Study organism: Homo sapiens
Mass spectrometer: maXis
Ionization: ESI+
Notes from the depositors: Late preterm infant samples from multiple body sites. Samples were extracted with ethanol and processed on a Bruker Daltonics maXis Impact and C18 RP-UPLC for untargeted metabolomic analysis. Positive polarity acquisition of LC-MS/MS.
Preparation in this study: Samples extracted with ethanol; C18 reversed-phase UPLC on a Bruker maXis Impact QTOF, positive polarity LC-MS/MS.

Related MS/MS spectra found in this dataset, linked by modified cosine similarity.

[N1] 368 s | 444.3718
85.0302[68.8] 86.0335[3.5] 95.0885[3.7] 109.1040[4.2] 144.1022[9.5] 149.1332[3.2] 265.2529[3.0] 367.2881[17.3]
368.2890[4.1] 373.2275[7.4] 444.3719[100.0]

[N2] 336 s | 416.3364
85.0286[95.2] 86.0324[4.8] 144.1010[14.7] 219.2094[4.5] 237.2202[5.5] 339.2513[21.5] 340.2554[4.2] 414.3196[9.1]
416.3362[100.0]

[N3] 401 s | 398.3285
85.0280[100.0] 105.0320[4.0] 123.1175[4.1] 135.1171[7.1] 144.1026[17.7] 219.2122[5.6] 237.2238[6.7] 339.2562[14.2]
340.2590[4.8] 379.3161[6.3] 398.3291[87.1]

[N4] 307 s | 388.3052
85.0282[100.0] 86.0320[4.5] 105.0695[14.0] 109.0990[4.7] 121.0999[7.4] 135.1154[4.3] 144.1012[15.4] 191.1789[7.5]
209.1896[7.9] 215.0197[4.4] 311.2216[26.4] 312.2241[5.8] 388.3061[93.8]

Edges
N2 - N3: 18.0079 (+H2O)
N2 - N4: 28.0312 (+C2H4)
N1 - N2: 28.0354 (+C2H4)

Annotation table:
N3: Fragments are those of a acylcarnitine. Mass fits CAR 16:1, C23H43NO4, as [M+H]+.
N2: Fragment formulas: 339.2513 C20H35O4+, 144.1010 C7H14NO2+, 85.0286 C4H5O2+. [M+H]+ of CAR 16:0;O, C23H45NO5 (rule-based lipid annotation).
N4: acylcarnitine; CAR 14:0;O; C21H41NO5; [M+H]+.
N1: CAR 18:0;O, C25H49NO5, [M+H]+; acylcarnitine by its class-specific fragments.
